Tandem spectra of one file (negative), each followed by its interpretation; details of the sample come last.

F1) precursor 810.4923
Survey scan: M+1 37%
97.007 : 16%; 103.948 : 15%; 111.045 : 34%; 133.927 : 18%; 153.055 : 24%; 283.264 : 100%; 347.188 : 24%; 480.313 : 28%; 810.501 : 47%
Unknown. Eluted at 5.9 min. CE 30.

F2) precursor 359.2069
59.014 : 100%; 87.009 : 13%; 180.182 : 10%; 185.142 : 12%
Composition C18H31O7-; not identified further. Eluted at 5.9 min. CE 30.
Peak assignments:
59.014 = C2H3O2-
87.009 = C3H3O3-

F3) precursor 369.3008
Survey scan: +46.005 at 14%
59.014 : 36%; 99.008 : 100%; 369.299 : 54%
Likely formula C22H42O4 ([M-H]-, ion C22H41O4-). Eluted at 5.9 min. CE 30.
Peak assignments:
59.014 = C2H3O2-
99.008 = C4H3O3-
369.299 = precursor
Candidates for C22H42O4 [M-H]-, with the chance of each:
4-octadecoxy-4-oxobutanoic acid, CCCCCCCCCCCCCCCCCCOC(=O)CCC(=O)O 30%
4-(16-methylheptadecoxy)-4-oxobutanoic acid, CC(C)CCCCCCCCCCCCCCCOC(=O)CCC(=O)O 9%
not listed 61%

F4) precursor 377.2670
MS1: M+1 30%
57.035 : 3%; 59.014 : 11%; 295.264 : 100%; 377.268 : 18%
Composition C21H38NaO4-; not identified further. Another ion of the same compound would help confirm this. Eluted at 5.9 min. CE 30.
Peak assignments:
59.014 = C2H3O2-
295.264 = C19H35O2- loss of C2H3NaO2
377.268 = precursor

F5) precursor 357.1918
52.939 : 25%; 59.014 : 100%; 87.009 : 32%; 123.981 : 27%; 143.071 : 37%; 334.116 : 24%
Composition C18H29O7-; not identified further. Eluted at 5.9 min. CE 30.
Peak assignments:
59.014 = C2H3O2-
87.009 = C3H3O3-
143.071 = C7H11O3-

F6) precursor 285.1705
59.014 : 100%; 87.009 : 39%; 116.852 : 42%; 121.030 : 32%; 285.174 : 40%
Composition C15H25O5-; not identified further. Eluted at 5.9 min. CE 30.
Peak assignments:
59.014 = C2H3O2-
87.009 = C3H3O3- loss of C12H22O2
121.030 = C7H5O2- loss of C8H20O3
285.174 = precursor

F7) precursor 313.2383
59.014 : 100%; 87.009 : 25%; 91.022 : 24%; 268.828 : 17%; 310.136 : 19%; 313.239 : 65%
Composition C18H33O4-; not identified further. Eluted at 5.9 min. CE 30.
Peak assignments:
59.014 = C2H3O2-
87.009 = C3H3O3-
313.239 = precursor

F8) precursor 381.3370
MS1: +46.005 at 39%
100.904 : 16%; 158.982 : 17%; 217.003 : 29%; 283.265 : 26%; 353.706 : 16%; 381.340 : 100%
Unassigned. Eluted at 5.9 min. CE 30.

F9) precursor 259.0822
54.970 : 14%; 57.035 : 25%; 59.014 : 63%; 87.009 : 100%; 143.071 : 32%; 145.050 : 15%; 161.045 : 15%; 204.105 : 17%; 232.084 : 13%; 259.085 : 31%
Composition C11H15O7-; not identified further. Eluted at 5.9 min. CE 30.
Peak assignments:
57.035 = C3H5O-
59.014 = C2H3O2-
87.009 = C3H3O3- loss of C8H12O4
143.071 = C7H11O3- loss of C4H4O4
145.050 = C6H9O4- loss of C5H6O3
161.045 = C6H9O5- loss of C5H6O2
259.085 = precursor

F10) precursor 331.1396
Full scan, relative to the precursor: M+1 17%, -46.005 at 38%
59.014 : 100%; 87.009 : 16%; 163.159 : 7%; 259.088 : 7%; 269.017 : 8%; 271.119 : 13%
Composition C15H23O8-; not identified further. Eluted at 5.9 min. CE 30.
Peak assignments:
59.014 = C2H3O2-
87.009 = C3H3O3-
271.119 = C13H19O6- loss of C2H4O2

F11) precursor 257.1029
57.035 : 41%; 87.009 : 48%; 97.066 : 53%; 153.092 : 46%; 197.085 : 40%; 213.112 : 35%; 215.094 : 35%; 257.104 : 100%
Composition C12H17O6-; not identified further. Eluted at 5.9 min. CE 30.
Peak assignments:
57.035 = C3H5O-
87.009 = C3H3O3- loss of C9H14O3
97.066 = C6H9O- loss of C6H8O5
153.092 = C9H13O2- loss of C3H4O4
257.104 = precursor

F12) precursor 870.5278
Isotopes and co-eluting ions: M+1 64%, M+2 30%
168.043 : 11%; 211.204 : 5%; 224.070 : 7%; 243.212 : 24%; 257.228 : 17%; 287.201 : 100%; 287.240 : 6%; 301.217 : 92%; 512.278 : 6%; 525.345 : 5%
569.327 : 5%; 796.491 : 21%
phosphatidylcholine; PC 19:5_20:5; C47H74NO8P; [M+CH3COO]-. Double-bond positions are not determined. Eluted at 5.9 min. CE 30.
Peak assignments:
168.043 = C4H11NO4P-
224.070 = C7H15NO5P-
243.212 = C18H27-
257.228 = C19H29-
287.201 = C19H27O2-
301.217 = C20H29O2-
512.278 = C26H43NO7P-
796.491 = C46H71NO8P- loss of C3H6O2

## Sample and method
Organism or sample type: Caenorhabditis elegans
Instrument: Thermo Orbitrap ID-X Tribrid
Medium: NGM plates with OP50, 51 mM NaCl
Material: whole worms (day 1 adults)
Genotype: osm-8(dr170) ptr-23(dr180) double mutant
Method: negative mode lipidomics, C18
Time: day 1 adult
Sample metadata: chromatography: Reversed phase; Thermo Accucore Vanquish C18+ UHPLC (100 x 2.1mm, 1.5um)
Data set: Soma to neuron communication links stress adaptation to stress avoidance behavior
